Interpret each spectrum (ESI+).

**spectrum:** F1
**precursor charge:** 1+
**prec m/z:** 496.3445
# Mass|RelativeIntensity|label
496.3439|15|precursor
478.3327|3|C24H49NO6P+ loss of H2O
313.2754|5|C19H37O3+ loss of C5H14NO4P
185.0782|5|
184.0752|100|
125.0000|6|C2H6O4P+
104.1083|24|C5H14NO+
86.0989|5|
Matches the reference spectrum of LPC 16:0: C24H51NO7P, ion [M]+. (lysophosphatidylcholine). RT = 6.5 min

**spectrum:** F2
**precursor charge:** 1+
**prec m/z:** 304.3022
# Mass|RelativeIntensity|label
304.3025|84|precursor
239.0065|5|
215.0215|4|
213.2438|14|
212.9859|5|
212.2386|93|C14H30N+ loss of C7H8
199.0548|4|
150.9875|6|
119.0871|4|C9H11+ loss of C12H27N
105.0343|16|
92.0587|7|
91.0555|100|C7H7+
Benzododecinium, CCCCCCCCCCCC[N+](C)(C)Cc1ccccc1 or a close isomer (C21H38N, [M]+). Likely class: Benzene and substituted derivatives. Confidence 0.94. RT = 6.7 min.
Chance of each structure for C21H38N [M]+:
- Benzododecinium, CCCCCCCCCCCC[N+](C)(C)Cc1ccccc1 94%
- something else 6%

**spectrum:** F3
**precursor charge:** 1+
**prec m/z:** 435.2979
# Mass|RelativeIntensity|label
317.2028|8|
266.2881|9|
217.1109|11|
173.0821|10|C8H13O4+
163.1342|20|C8H19O3+
157.0873|20|C8H13O3+
156.0745|9|
155.0717|100|C8H11O3+
149.0601|5|
145.1234|11|C8H17O2+
111.0461|14|C6H7O2+
107.0715|7|C4H11O3+
105.0362|7|
89.0607|16|C4H9O2+
Tentative: Bis[2-(2-butoxyethoxy)ethyl] hexandioate (C22H42O8, [M+H]+), CCCCOCCOCCOC(=O)CCCCC(=O)OCCOCCOCCCC, or a close isomer. RT = 6.7 min

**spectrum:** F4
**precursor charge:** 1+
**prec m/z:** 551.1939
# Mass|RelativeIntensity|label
193.0871|6|C11H13O3+
163.0776|3|
150.0643|10|
149.0611|100|C9H9O2+
105.0345|12|C7H5O+
Ion formula C30H31O10+; adduct and structure open. Likely class: Benzene and substituted derivatives. Confidence 0.99. RT = 6.7 min

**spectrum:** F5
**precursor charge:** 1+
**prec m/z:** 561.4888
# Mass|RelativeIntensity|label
561.4893|100|precursor
559.3803|10|
543.4792|13|C36H63O3+ loss of H2O
463.3788|8|C29H51O4+ loss of C7H14
419.3905|9|C28H51O2+ loss of C8H14O2
405.3751|9|C27H49O2+ loss of C9H16O2
391.3592|6|C26H47O2+ loss of C10H18O2
321.2799|8|C21H37O2+
307.2645|11|C20H35O2+
293.2483|10|C19H33O2+
133.0866|6|
109.1024|7|C8H13+
95.0861|10|C7H11+
81.0707|7|C6H9+
Ion formula C36H65O4+; adduct and structure open. Likely class: Fatty Acyls. Confidence 1.00. RT = 6.9 min

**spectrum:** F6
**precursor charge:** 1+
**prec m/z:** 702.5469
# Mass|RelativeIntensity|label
702.5486|40|
686.5229|9|
685.5211|25|
503.3156|8|
315.2947|9|
271.2671|11|
221.1430|16|
183.2143|23|
177.1155|61|
133.0886|100|
127.1510|8|
117.0934|8|
89.0616|52|C4H9O2+
85.1025|12|C6H13+
Ion formula C35H76NO12+; adduct and structure open. Likely class: Organooxygen compounds. Confidence 0.98. RT = 7.5 min

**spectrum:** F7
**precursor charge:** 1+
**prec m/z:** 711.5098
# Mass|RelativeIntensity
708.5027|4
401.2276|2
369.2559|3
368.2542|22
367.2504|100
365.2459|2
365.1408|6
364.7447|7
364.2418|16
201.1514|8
Ion formula C38H72NaO10+; adduct and structure open. Likely class: Glycerolipids. Confidence 0.98. RT = 7.8 min

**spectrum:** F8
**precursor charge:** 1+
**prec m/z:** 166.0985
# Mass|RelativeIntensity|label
164.1162|4|
149.0868|4|
148.0857|28|C8H10N3+ loss of H2O
132.0647|3|
125.0899|11|
124.0875|100|C6H10N3+ loss of C2H2O
123.0912|12|C7H11N2+ loss of HNCO
122.0829|4|
109.0755|4|
107.0616|9|C6H7N2+ loss of C2H5NO
106.0674|6|
105.0435|4|C6H5N2+ loss of C2H7NO
96.0690|3|
83.0612|16|C4H7N2+ loss of C4H5NO
Ion C8H12N3O+, likely [M+H]+ of C8H11N3O; structure open. Likely class: Organonitrogen compounds. Confidence 0.92. RT = 12.2 min.
Chance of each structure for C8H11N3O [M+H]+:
- N-(4,6-dimethylpyrimidin-2-yl)acetamide, CC(=O)Nc1nc(C)cc(C)n1 5%
- N-(2,5-dimethylpyrimidin-4-yl)acetamide, CC(=O)Nc1nc(C)ncc1C (in silico) 5%
- something else 90%

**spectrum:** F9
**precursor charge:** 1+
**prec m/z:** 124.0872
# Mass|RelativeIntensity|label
124.0871|100|precursor
122.0952|3|
110.0840|1|
108.0677|4|
107.0617|11|C6H7N2+ loss of NH3
106.0647|3|
105.0447|2|
97.0763|2|C5H9N2+ loss of HCN
94.0682|1|
84.0637|2|
83.0614|35|C4H7N2+ loss of C2H3N
66.0357|2|C4H4N+ loss of C2H6N2
64.9282|3|
62.9301|7|
Ion formula C6H10N3+; adduct and structure open. Likely class: Diazines. Confidence 1.00. RT = 12.2 min

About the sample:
Organism: Homo sapiens
Instrument: maXis
Preparation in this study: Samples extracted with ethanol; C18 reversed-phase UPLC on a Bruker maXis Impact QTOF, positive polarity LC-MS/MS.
Material: oral cavity swab
Method: C18 RP-UPLC maXis Impact positive mode
Clinical group: healthy late preterm infant
Repository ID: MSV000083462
